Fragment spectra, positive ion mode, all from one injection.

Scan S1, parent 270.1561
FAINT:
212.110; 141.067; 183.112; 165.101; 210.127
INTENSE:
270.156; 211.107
Ion C11H20N5O3+, likely [M+H]+ of C11H19N5O3; structure open. Class: Carboxylic acids and derivatives. It comes off at 0.5 min.
Chance of each structure for C11H19N5O3 [M+H]+: 15% N=C(N)NCCCC1NC(=O)C2CC(O)CN2C1=O (in silico); 3% NC(N)=NCCCC1NC2CCC(C(=O)O)N2C1=O (in silico); 82% not listed
Peak formulas, by exact mass: 165.101 C9H13N2O+ (C2H7N3O2 lost); 183.112 C9H15N2O2+ (C2H5N3O lost); 211.107 C10H15N2O3+ (CH5N3 lost); 270.156 C11H20N5O3+ precursor

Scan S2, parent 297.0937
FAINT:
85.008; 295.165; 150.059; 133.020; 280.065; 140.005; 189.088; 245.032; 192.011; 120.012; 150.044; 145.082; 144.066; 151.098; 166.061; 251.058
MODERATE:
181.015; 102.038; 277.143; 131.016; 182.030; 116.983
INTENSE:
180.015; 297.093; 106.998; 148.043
Level 3: C10H20N2O4S2 | [M+H]+ | Penicillamine disulfide or isomer | CC(C)(SSC(C)(C)C(N)C(=O)O)C(N)C(=O)O. Class: Organic acids and derivatives > Carboxylic acids and derivatives. It comes off at 0.5 min.
Peak formulas, by exact mass: 106.998 C3H7S2+ (C7H14N2O4 lost); 131.016 C5H7O2S+ (C5H14N2O2S lost); 148.043 C5H10NO2S+ (C5H11NO2S lost); 150.059 C5H12NO2S+ (C5H9NO2S lost); 180.015 C5H10NO2S2+ (C5H11NO2 lost); 182.030 C5H12NO2S2+ (C5H9NO2 lost); 280.065 C10H18NO4S2+ (NH3 lost); 297.093 C10H21N2O4S2+ precursor

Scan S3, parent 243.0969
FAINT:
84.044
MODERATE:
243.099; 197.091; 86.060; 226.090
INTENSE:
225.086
Composition C10H15N2O5+; not identified further. Class: Carboxylic acids and derivatives. It comes off at 0.6 min.
Peak formulas, by exact mass: 84.044 C4H6NO+ (C6H9NO4 lost); 86.060 C4H8NO+ (C6H7NO4 lost); 197.091 C9H13N2O3+ (CH2O2 lost); 225.086 C10H13N2O4+ (H2O lost); 243.099 C10H15N2O5+ precursor

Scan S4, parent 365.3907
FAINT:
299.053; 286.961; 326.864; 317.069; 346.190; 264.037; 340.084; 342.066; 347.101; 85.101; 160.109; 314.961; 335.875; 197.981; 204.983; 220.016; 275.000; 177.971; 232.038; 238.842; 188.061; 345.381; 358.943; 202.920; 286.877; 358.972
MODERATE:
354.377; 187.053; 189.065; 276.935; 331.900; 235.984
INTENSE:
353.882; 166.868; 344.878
No confident match or formula. It comes off at 0.7 min.

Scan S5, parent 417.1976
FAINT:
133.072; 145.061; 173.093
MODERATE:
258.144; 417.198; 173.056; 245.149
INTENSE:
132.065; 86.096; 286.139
Ion C17H29N4O8+, likely [M+H]+ of C17H28N4O8; structure open. Class: Carboxylic acids and derivatives. It comes off at 2.2 min.
Chance of each structure for C17H28N4O8 [M+H]+: 7% CCC(C)C(NC(=O)C(CC(=O)O)NC(=O)CN)C(=O)N1CC(O)CC1C(=O)O (in silico); 7% CC(C)CC(NC(=O)CNC(=O)C(N)CC(=O)O)C(=O)N1CC(O)CC1C(=O)O (in silico); 4% CCC(C)C(NC(=O)CNC(=O)C(N)CC(=O)O)C(=O)N1CC(O)CC1C(=O)O (in silico); 82% not listed
Peak formulas, by exact mass: 86.096 C5H12N+; 132.065 C5H10NO3+; 145.061 C5H9N2O3+; 173.056 C6H9N2O4+; 245.149 C11H21N2O4+ (C6H8N2O4 lost); 258.144 C11H20N3O4+ (C6H9NO4 lost); 286.139 C12H20N3O5+ (C5H9NO3 lost); 417.198 C17H29N4O8+ precursor

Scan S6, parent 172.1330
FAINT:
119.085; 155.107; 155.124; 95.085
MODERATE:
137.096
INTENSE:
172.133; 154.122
Neutral formula C9H17NO2 ([M+H]+); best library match gabapentin, SMILES NCC1(CC(=O)O)CCCCC1. Belongs to Organic acids and derivatives > Carboxylic acids and derivatives. It comes off at 2.2 min.
Peak formulas, by exact mass: 95.085 C7H11+ (C2H7NO2 lost); 119.085 C9H11+ (2 H2O + NH3 lost); 137.096 C9H13O+ (H2O + NH3 lost); 154.122 C9H16NO+ (H2O lost); 155.107 C9H15O2+ (NH3 lost); 172.133 C9H18NO2+ precursor

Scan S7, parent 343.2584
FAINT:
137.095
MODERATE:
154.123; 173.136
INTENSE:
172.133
Composition C18H35N2O4+; not identified further. Class: Carboxylic acids and derivatives. It comes off at 2.3 min.
Peak formulas, by exact mass: 137.095 C9H13O+; 154.123 C9H16NO+ (C9H19NO3 lost); 172.133 C9H18NO2+ (C9H17NO2 lost)

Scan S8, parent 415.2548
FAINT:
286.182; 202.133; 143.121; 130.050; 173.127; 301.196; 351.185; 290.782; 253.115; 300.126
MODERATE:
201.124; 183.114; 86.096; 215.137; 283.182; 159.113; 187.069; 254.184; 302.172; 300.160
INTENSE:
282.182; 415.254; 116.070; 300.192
Ion C19H35N4O6+, likely [M+H]+ of C19H34N4O6; structure open. Class: Polypeptides. It comes off at 2.6 min.
Chance of each structure for C19H34N4O6 [M+H]+: 12% CC(C)CC(N)C(=O)NC(CO)C(=O)NC(C(=O)N1CCCC1C(=O)O)C(C)C (in silico); 7% CCC(C)C(N)C(=O)NC(CO)C(=O)NC(C(=O)N1CCCC1C(=O)O)C(C)C (in silico); 81% not listed
Peak formulas, by exact mass: 86.096 C5H12N+; 116.070 C5H10NO2+; 130.050 C5H8NO3+; 159.113 C7H15N2O2+; 173.127 C8H17N2O2+; 201.124 C12H15N3+•; 202.133 C12H16N3+; 215.137 C10H19N2O3+; 254.184 C13H24N3O2+ (C6H11NO4 lost); 300.160 C18H22NO3+ (CH13N3O3 lost); 415.254 C19H35N4O6+ precursor

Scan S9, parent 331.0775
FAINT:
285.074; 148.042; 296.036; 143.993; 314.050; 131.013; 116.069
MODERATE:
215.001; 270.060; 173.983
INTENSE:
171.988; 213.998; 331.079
Ion C13H19N2O4S2+, likely [M+H]+ of C13H18N2O4S2; structure open. Class: Carboxylic acids and derivatives. It comes off at 2.6 min.
Peak formulas, by exact mass: 143.993 C5H6NS2+ (C8H13NO4 lost); 148.042 C5H10NO2S+ (C8H9NO2S lost); 171.988 C6H6NOS2+ (C7H13NO3 lost); 213.998 C8H8NO2S2+ (C5H11NO2 lost); 270.060 C12H16NO2S2+ (CH3NO2 lost); 285.074 C12H17N2O2S2+ (CH2O2 lost); 314.050 C13H16NO4S2+ (NH3 lost); 331.079 C13H19N2O4S2+ precursor

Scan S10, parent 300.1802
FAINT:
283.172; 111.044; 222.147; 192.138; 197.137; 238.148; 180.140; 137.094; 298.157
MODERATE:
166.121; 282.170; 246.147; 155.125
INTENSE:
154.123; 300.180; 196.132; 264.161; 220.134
Composition C15H26NO5+; not identified further. It comes off at 3.0 min.
Peak formulas, by exact mass: 111.044 C6H7O2+ (C9H19NO3 lost); 154.123 C9H16NO+ (C6H10O4 lost); 166.121 C10H16NO+ (C5H10O4 lost); 192.138 C12H18NO+ (C3H8O4 lost); 196.132 C11H18NO2+ (C4H8O3 lost); 220.134 C13H18NO2+ (C2H8O3 lost); 246.147 C15H20NO2+ (3 H2O lost); 282.170 C15H24NO4+ (H2O lost); 300.180 C15H26NO5+ precursor

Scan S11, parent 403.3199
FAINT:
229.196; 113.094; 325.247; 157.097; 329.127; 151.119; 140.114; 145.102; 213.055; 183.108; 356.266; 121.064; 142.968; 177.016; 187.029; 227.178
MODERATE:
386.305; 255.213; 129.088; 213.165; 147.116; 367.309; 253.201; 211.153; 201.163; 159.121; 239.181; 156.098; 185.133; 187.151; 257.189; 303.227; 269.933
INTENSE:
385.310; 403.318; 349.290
Composition C26H43O3+; not identified further. It comes off at 4.7 min.
Chance of each structure for C26H42O3 [M+H]+: 19% CC(CCCC(C)(C)O)C1CCC2C(C=CC3=CC(O)CC(O)C3)=CCCC21C; 6% CC(=O)C12CCCCC1CC1C3CC(C)C4(O)CC(O)CCC4(C)C3CCC12C; 75% not listed
Peak formulas, by exact mass: 121.064 C8H9O+; 145.102 C11H13+; 147.116 C11H15+; 185.133 C14H17+; 201.163 C15H21+; 227.178 C17H23+ (C9H20O3 lost); 229.196 C17H25+ (C9H18O3 lost); 257.189 C18H25O+ (C8H18O2 lost); 349.290 C26H37+ (3 H2O lost); 385.310 C26H41O2+ (H2O lost); 403.318 C26H43O3+ precursor

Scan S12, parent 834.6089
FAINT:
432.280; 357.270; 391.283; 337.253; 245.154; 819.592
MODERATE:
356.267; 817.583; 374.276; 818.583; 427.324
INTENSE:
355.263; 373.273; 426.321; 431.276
Composition C48H84NO10+; not identified further. Class: Steroids and steroid derivatives. It comes off at 4.8 min.
Peak formulas, by exact mass: 245.154 C16H21O2+; 337.253 C24H33O+; 355.263 C24H35O2+; 373.273 C24H37O3+; 391.283 C24H39O4+; 426.321 C24H44NO5+; 431.276 C26H39O5+; 817.583 C48H81O10+ (NH3 lost); 818.583 C48H82O10+•

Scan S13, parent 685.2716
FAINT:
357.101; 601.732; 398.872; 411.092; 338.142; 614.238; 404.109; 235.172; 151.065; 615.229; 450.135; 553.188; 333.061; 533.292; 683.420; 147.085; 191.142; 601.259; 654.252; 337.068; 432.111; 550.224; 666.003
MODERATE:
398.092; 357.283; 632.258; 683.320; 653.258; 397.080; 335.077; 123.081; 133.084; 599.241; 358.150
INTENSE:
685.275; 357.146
Ion C36H40F3N2O8+; neutral C36H39F3N2O8, RDBE 17; structure open. It comes off at 5.4 min.
Peak formulas, by exact mass: 191.142 C13H19O+; 235.172 C15H22FN+•; 338.142 C11H23F3NO7+; 533.292 C33H40FNO4+•; 632.258 C34H39F3O8+•; 654.252 C35H37F3N2O7+•; 685.275 C36H40F3N2O8+ precursor

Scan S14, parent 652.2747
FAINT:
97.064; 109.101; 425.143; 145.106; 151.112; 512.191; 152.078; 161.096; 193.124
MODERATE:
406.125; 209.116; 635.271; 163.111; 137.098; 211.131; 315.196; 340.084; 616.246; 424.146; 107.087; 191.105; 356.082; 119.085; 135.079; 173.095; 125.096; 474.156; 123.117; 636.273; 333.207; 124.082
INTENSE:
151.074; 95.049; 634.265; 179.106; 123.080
Composition C35H42NO11+; not identified further. It comes off at 6.1 min.
Peak formulas, by exact mass: 95.049 C6H7O+; 97.064 C6H9O+; 109.101 C8H13+; 119.085 C9H11+; 123.080 C8H11O+; 123.117 C9H15+; 125.096 C8H13O+; 135.079 C9H11O+; 151.074 C9H11O2+; 151.112 C10H15O+; 161.096 C11H13O+; 163.111 C11H15O+; 173.095 C12H13O+; 179.106 C11H15O2+; 191.105 C12H15O2+; 209.116 C12H17O3+; 211.131 C12H19O3+; 315.196 C20H27O3+; 333.207 C20H29O4+; 340.084 C11H18NO11+; 425.143 C20H25O10+; 474.156 C27H24NO7+ (C8H18O4 lost); 512.191 C27H30NO9+ (C8H12O2 lost); 634.265 C35H40NO10+ (H2O lost); 635.271 C35H41NO10+•

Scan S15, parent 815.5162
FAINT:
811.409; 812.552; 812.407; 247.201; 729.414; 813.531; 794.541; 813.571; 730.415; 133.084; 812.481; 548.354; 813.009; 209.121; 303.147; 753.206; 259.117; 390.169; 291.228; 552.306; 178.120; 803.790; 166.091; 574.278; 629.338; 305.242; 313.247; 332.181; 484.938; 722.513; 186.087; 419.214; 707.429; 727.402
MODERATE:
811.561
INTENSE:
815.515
Unassigned. It comes off at 6.4 min.

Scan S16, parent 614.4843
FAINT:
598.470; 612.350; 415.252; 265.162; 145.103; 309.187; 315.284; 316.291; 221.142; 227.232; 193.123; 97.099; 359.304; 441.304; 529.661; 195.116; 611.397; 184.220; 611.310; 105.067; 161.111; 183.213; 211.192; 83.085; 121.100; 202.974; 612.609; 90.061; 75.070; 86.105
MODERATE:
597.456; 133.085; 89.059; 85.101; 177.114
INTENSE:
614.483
Composition C31H68NO10+; not identified further. Class: Organooxygen compounds. It comes off at 7.0 min.
Peak formulas, by exact mass: 83.085 C6H11+; 85.101 C6H13+; 89.059 C4H9O2+; 121.100 C9H13+; 193.123 C12H17O2+; 195.116 C15H15+; 265.162 C12H25O6+; 415.252 C18H39O10+ (C13H29N lost); 441.304 C21H45O9+ (C10H23NO lost); 597.456 C31H65O10+ (NH3 lost); 614.483 C31H68NO10+ precursor

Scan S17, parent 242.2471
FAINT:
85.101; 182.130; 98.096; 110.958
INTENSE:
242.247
Composition C15H32NO+; not identified further. It comes off at 7.6 min.
Peak formulas, by exact mass: 85.101 C6H13+ (C9H19NO lost); 98.096 C6H12N+ (C9H20O lost); 242.247 C15H32NO+ precursor

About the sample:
Source: Homo sapiens
Mass spectrometer: maXis
Study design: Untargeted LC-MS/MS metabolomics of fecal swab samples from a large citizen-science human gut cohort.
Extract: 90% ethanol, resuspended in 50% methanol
Clinical group: unhealthy (not otherwise specified)
Material: feces
Data set: AmericanGut3K dataset
Tags: Fecal
